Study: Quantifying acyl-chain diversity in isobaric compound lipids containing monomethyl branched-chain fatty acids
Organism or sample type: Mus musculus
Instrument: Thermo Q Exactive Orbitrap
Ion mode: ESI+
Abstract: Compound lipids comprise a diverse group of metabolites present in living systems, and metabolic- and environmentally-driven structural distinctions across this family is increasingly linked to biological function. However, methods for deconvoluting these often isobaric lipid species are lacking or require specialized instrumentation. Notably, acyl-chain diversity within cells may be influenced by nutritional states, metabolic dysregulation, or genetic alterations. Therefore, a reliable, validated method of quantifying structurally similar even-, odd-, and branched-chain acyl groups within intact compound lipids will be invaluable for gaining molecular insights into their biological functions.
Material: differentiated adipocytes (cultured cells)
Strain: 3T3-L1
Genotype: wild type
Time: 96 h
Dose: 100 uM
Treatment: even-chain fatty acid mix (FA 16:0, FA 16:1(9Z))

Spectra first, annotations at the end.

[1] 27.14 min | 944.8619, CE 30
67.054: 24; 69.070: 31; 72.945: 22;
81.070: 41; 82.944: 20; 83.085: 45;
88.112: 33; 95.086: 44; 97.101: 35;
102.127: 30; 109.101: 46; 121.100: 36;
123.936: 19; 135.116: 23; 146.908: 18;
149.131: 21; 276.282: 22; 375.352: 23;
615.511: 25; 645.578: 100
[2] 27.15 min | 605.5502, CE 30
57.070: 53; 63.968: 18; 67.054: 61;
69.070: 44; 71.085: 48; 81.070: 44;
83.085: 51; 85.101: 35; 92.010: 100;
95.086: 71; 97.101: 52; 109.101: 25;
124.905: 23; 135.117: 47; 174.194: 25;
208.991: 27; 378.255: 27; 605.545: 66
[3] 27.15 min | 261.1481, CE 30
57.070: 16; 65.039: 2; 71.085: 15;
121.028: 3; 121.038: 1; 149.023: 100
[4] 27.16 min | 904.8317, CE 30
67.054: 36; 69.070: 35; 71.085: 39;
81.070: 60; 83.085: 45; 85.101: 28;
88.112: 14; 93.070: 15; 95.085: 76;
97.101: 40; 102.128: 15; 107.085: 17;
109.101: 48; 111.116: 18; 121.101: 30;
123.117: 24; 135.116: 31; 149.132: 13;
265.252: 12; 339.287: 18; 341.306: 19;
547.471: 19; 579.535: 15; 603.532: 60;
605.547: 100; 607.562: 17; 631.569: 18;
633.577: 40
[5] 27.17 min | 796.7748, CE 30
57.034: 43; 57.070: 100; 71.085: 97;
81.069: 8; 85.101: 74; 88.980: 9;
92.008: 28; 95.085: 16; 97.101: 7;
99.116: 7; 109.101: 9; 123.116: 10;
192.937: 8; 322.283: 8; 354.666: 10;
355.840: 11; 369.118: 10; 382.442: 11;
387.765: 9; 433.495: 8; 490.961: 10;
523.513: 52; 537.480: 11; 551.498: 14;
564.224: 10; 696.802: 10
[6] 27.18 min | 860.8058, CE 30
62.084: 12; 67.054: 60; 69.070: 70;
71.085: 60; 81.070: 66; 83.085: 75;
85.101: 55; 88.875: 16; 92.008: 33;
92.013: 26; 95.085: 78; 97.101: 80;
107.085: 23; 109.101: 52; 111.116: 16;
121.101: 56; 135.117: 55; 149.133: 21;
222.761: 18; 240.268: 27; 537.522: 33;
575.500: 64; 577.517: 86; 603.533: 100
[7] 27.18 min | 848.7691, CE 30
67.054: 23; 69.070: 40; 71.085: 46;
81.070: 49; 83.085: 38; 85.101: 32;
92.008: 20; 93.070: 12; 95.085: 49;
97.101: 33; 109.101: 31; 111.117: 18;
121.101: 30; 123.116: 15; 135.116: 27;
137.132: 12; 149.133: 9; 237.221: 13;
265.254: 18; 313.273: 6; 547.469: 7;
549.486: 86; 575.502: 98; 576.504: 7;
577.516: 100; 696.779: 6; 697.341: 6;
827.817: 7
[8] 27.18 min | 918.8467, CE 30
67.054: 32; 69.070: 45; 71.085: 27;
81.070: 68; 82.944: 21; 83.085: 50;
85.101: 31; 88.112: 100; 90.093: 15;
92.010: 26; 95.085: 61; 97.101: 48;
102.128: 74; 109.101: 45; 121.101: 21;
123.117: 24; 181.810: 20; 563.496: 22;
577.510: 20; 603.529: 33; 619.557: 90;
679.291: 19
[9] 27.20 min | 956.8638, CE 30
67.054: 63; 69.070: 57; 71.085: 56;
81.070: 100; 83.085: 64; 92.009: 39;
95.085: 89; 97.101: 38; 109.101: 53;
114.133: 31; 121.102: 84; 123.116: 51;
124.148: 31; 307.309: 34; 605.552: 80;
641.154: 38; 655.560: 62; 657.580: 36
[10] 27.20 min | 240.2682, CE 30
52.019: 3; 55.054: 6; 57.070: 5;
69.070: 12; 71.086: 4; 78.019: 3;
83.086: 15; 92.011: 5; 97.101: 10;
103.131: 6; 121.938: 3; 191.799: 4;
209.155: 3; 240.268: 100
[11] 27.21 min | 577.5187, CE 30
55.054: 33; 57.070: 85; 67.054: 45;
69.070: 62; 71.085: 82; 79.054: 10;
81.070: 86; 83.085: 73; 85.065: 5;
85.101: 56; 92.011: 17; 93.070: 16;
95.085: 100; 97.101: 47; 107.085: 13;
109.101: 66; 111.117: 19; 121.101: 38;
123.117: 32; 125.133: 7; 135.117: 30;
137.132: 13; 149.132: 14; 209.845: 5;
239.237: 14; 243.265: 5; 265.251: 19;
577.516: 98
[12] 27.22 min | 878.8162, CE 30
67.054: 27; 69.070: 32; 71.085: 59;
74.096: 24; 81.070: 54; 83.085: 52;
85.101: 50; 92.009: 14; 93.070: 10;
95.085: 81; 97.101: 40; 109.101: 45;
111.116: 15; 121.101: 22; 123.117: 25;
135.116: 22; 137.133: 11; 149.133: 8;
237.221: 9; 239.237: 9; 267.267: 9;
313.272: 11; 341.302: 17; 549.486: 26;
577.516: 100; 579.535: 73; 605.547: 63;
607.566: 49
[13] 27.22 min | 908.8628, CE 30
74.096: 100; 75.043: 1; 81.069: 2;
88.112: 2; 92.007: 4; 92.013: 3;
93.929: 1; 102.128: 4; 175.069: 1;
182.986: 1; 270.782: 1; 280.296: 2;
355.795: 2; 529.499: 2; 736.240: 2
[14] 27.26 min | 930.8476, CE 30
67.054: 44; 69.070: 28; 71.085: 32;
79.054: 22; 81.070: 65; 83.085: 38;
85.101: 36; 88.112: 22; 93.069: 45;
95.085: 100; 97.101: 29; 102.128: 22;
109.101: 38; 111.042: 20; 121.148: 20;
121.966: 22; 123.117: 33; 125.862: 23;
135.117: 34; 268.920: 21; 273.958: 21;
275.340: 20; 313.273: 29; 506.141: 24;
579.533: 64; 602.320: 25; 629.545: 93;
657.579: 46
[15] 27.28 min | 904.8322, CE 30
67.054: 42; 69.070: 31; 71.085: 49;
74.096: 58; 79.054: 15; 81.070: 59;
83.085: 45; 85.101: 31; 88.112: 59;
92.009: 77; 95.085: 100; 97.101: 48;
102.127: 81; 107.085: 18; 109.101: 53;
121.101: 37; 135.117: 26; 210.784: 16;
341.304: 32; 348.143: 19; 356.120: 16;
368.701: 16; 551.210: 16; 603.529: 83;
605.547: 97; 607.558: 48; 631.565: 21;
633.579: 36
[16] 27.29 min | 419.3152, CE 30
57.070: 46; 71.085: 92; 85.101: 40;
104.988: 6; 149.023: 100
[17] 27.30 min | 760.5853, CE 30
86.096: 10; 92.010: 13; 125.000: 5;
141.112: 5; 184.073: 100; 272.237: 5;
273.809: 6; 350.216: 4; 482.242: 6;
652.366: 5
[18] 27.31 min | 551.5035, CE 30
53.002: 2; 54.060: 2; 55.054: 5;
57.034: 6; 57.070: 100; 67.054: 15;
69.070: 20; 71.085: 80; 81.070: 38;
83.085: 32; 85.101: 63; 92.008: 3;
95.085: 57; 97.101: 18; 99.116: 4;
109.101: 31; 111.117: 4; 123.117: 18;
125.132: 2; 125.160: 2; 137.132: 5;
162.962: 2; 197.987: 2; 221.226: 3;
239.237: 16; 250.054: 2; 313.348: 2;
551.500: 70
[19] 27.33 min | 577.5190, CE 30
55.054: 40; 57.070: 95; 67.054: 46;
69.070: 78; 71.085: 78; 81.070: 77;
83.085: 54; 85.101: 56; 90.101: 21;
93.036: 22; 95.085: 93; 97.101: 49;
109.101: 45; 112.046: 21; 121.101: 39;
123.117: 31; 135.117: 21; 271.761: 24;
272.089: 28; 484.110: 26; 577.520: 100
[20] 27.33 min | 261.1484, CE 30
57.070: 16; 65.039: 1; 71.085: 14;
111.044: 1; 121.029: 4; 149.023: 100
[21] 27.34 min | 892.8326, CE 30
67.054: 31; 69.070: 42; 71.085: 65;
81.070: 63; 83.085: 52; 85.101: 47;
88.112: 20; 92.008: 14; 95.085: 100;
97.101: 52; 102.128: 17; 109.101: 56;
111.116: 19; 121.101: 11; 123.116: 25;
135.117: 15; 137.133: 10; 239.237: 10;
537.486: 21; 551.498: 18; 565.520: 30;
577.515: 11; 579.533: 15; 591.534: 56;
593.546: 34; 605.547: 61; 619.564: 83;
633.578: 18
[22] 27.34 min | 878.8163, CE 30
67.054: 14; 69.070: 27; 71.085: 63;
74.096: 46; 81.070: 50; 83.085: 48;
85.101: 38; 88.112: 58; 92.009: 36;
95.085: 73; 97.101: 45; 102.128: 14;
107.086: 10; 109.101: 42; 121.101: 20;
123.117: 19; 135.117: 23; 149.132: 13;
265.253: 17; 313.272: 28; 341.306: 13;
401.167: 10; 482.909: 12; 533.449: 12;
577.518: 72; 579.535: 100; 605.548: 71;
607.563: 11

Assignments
1 (944.8619): The ion is C60H114NO6+.
Fragment ions: m/z 67.054 C5H7+; m/z 69.070 C5H9+; m/z 81.070 C6H9+; m/z 83.085 C6H11+; m/z 95.086 C7H11+; m/z 97.101 C7H13+; m/z 109.101 C8H13+; m/z 121.100 C9H13+; m/z 135.116 C10H15+; m/z 149.131 C11H17+; m/z 645.578 C42H77O4+
2 (605.5502): Unassigned.
3 (261.1481): The ion is C16H21O3+.
Fragment ions: m/z 57.070 C4H9+; m/z 71.085 C5H11+; m/z 149.023 C8H5O3+
4 (904.8317): The ion is C57H110NO6+.
Fragment ions: m/z 67.054 C5H7+; m/z 69.070 C5H9+; m/z 71.085 C5H11+; m/z 81.070 C6H9+; m/z 83.085 C6H11+; m/z 85.101 C6H13+; m/z 93.070 C7H9+; m/z 95.085 C7H11+; m/z 97.101 C7H13+; m/z 107.085 C8H11+; m/z 109.101 C8H13+; m/z 111.116 C8H15+; m/z 121.101 C9H13+; m/z 123.117 C9H15+; m/z 135.116 C10H15+; m/z 149.132 C11H17+; m/z 265.252 C18H33O+; m/z 341.306 C24H39N+•; m/z 547.471 C35H63O4+; m/z 603.532 C39H71O4+; m/z 605.547 C39H73O4+
5 (796.7748): C50H102NO5+; most likely C50H98O5 as [M+NH4]+. No structure assigned.
Fragment ions: m/z 57.034 C3H5O+; m/z 57.070 C4H9+; m/z 71.085 C5H11+; m/z 81.069 C6H9+; m/z 85.101 C6H13+; m/z 95.085 C7H11+; m/z 97.101 C7H13+; m/z 99.116 C7H15+; m/z 109.101 C8H13+; m/z 123.116 C9H15+
6 (860.8058): The ion is C55H106NO5+.
Fragment ions: m/z 67.054 C5H7+; m/z 69.070 C5H9+; m/z 71.085 C5H11+; m/z 81.070 C6H9+; m/z 83.085 C6H11+; m/z 85.101 C6H13+; m/z 95.085 C7H11+; m/z 97.101 C7H13+; m/z 107.085 C8H11+; m/z 109.101 C8H13+; m/z 111.116 C8H15+; m/z 121.101 C9H13+; m/z 135.117 C10H15+; m/z 149.133 C11H17+; m/z 240.268 C16H34N+; m/z 537.522 C35H69O3+; m/z 575.500 C37H67O4+; m/z 577.517 C37H69O4+; m/z 603.533 C39H71O4+
7 (848.7691): [M+NH4]+ of TG 50:2, C53H98O6 (rule-based lipid annotation). Only the total of carbons and double bonds is known.
Fragment ions: m/z 67.054 C5H7+; m/z 69.070 C5H9+; m/z 71.085 C5H11+; m/z 81.070 C6H9+; m/z 83.085 C6H11+; m/z 85.101 C6H13+; m/z 93.070 C7H9+; m/z 95.085 C7H11+; m/z 97.101 C7H13+; m/z 109.101 C8H13+; m/z 111.117 C8H15+; m/z 121.101 C9H13+; m/z 123.116 C9H15+; m/z 135.116 C10H15+; m/z 137.132 C10H17+; m/z 149.133 C11H17+; m/z 237.221 C16H29O+; m/z 313.273 C19H37O3+; m/z 547.469 C35H63O4+; m/z 549.486 C35H65O4+; m/z 575.502 C37H67O4+; m/z 577.516 C37H69O4+
8 (918.8467): The ion is C58H112NO6+.
Fragment ions: m/z 67.054 C5H7+; m/z 69.070 C5H9+; m/z 71.085 C5H11+; m/z 81.070 C6H9+; m/z 83.085 C6H11+; m/z 85.101 C6H13+; m/z 95.085 C7H11+; m/z 97.101 C7H13+; m/z 109.101 C8H13+; m/z 121.101 C9H13+; m/z 123.117 C9H15+
9 (956.8638): [M+NH4]+ of TG 58:4, C61H110O6 (rule-based lipid annotation). Sum composition; the individual chains are not resolved.
Fragment ions: m/z 67.054 C5H7+; m/z 69.070 C5H9+; m/z 71.085 C5H11+; m/z 81.070 C6H9+; m/z 83.085 C6H11+; m/z 95.085 C7H11+; m/z 97.101 C7H13+; m/z 109.101 C8H13+; m/z 121.102 C9H13+; m/z 123.116 C9H15+; m/z 657.580 C43H77O4+
10 (240.2682): The ion is C16H34N+.
Fragment ions: m/z 55.054 C4H7+; m/z 57.070 C4H9+; m/z 69.070 C5H9+; m/z 71.086 C5H11+; m/z 83.086 C6H11+; m/z 97.101 C7H13+; m/z 240.268 precursor
11 (577.5187): The ion is C37H69O4+.
Fragment ions: m/z 55.054 C4H7+; m/z 57.070 C4H9+; m/z 67.054 C5H7+; m/z 69.070 C5H9+; m/z 71.085 C5H11+; m/z 79.054 C6H7+; m/z 81.070 C6H9+; m/z 83.085 C6H11+; m/z 85.065 C5H9O+; m/z 85.101 C6H13+; m/z 93.070 C7H9+; m/z 95.085 C7H11+; m/z 97.101 C7H13+; m/z 107.085 C8H11+; m/z 109.101 C8H13+; m/z 111.117 C8H15+; m/z 121.101 C9H13+; m/z 123.117 C9H15+; m/z 125.133 C9H17+; m/z 135.117 C10H15+; m/z 137.132 C10H17+; m/z 149.132 C11H17+; m/z 239.237 C16H31O+; m/z 577.516 precursor
12 (878.8162): The ion is C55H108NO6+.
Fragment ions: m/z 67.054 C5H7+; m/z 69.070 C5H9+; m/z 71.085 C5H11+; m/z 81.070 C6H9+; m/z 83.085 C6H11+; m/z 85.101 C6H13+; m/z 93.070 C7H9+; m/z 95.085 C7H11+; m/z 97.101 C7H13+; m/z 109.101 C8H13+; m/z 111.116 C8H15+; m/z 121.101 C9H13+; m/z 123.117 C9H15+; m/z 135.116 C10H15+; m/z 137.133 C10H17+; m/z 149.133 C11H17+; m/z 237.221 C16H29O+; m/z 239.237 C16H31O+; m/z 267.267 C18H35O+; m/z 313.272 C19H37O3+; m/z 549.486 C35H65O4+; m/z 577.516 C37H69O4+; m/z 579.535 C37H71O4+; m/z 605.547 C39H73O4+; m/z 607.566 C39H75O4+
13 (908.8628): The ion is C57H114NO6+.
14 (930.8476): The ion is C59H112NO6+. Class: Glycerolipids.
Fragment ions: m/z 67.054 C5H7+; m/z 69.070 C5H9+; m/z 71.085 C5H11+; m/z 79.054 C6H7+; m/z 81.070 C6H9+; m/z 83.085 C6H11+; m/z 85.101 C6H13+; m/z 93.069 C7H9+; m/z 95.085 C7H11+; m/z 97.101 C7H13+; m/z 109.101 C8H13+; m/z 123.117 C9H15+; m/z 135.117 C10H15+; m/z 313.273 C19H37O3+; m/z 579.533 C37H71O4+; m/z 657.579 C43H77O4+
15 (904.8322): The ion is C57H110NO6+.
Fragment ions: m/z 67.054 C5H7+; m/z 69.070 C5H9+; m/z 71.085 C5H11+; m/z 79.054 C6H7+; m/z 81.070 C6H9+; m/z 83.085 C6H11+; m/z 85.101 C6H13+; m/z 95.085 C7H11+; m/z 97.101 C7H13+; m/z 107.085 C8H11+; m/z 109.101 C8H13+; m/z 121.101 C9H13+; m/z 135.117 C10H15+; m/z 341.304 C21H41O3+; m/z 605.547 C39H73O4+; m/z 631.565 C41H75O4+; m/z 633.579 C41H77O4+
16 (419.3152): The ion is C26H43O4+.
Fragment ions: m/z 57.070 C4H9+; m/z 71.085 C5H11+; m/z 85.101 C6H13+; m/z 149.023 C8H5O3+
17 (760.5853): Level 3: PC 34:1 | C42H82NO8P | [M+H]+.
Fragment ions: m/z 86.096 C5H12N+; m/z 125.000 C2H6O4P+; m/z 184.073 C5H15NO4P+; m/z 272.237 C19H30N+
18 (551.5035): The ion is C35H67O4+.
Fragment ions: m/z 55.054 C4H7+; m/z 57.034 C3H5O+; m/z 57.070 C4H9+; m/z 67.054 C5H7+; m/z 69.070 C5H9+; m/z 71.085 C5H11+; m/z 81.070 C6H9+; m/z 83.085 C6H11+; m/z 85.101 C6H13+; m/z 95.085 C7H11+; m/z 97.101 C7H13+; m/z 99.116 C7H15+; m/z 109.101 C8H13+; m/z 111.117 C8H15+; m/z 123.117 C9H15+; m/z 137.132 C10H17+; m/z 239.237 C16H31O+; m/z 551.500 precursor
19 (577.5190): The ion is C37H69O4+. Class: Glycerolipids.
Fragment ions: m/z 55.054 C4H7+; m/z 57.070 C4H9+; m/z 67.054 C5H7+; m/z 69.070 C5H9+; m/z 71.085 C5H11+; m/z 81.070 C6H9+; m/z 83.085 C6H11+; m/z 85.101 C6H13+; m/z 95.085 C7H11+; m/z 97.101 C7H13+; m/z 109.101 C8H13+; m/z 121.101 C9H13+; m/z 123.117 C9H15+; m/z 135.117 C10H15+; m/z 577.520 precursor
20 (261.1484): The ion is C16H21O3+.
Fragment ions: m/z 57.070 C4H9+; m/z 71.085 C5H11+; m/z 149.023 C8H5O3+
21 (892.8326): The ion is C56H110NO6+. Class: Glycerolipids.
Fragment ions: m/z 67.054 C5H7+; m/z 69.070 C5H9+; m/z 71.085 C5H11+; m/z 81.070 C6H9+; m/z 83.085 C6H11+; m/z 85.101 C6H13+; m/z 95.085 C7H11+; m/z 97.101 C7H13+; m/z 109.101 C8H13+; m/z 111.116 C8H15+; m/z 121.101 C9H13+; m/z 123.116 C9H15+; m/z 135.117 C10H15+; m/z 137.133 C10H17+; m/z 239.237 C16H31O+; m/z 537.486 C34H65O4+; m/z 579.533 C37H71O4+; m/z 591.534 C38H71O4+; m/z 605.547 C39H73O4+; m/z 619.564 C40H75O4+
22 (878.8163): The ion is C55H108NO6+. Class: Glycerolipids.
Fragment ions: m/z 67.054 C5H7+; m/z 69.070 C5H9+; m/z 71.085 C5H11+; m/z 81.070 C6H9+; m/z 83.085 C6H11+; m/z 85.101 C6H13+; m/z 95.085 C7H11+; m/z 97.101 C7H13+; m/z 107.086 C8H11+; m/z 109.101 C8H13+; m/z 121.101 C9H13+; m/z 123.117 C9H15+; m/z 135.117 C10H15+; m/z 149.132 C11H17+; m/z 265.253 C18H33O+; m/z 313.272 C19H37O3+; m/z 341.306 C24H39N+•; m/z 577.518 C37H69O4+; m/z 579.535 C37H71O4+; m/z 605.548 C39H73O4+; m/z 607.563 C39H75O4+
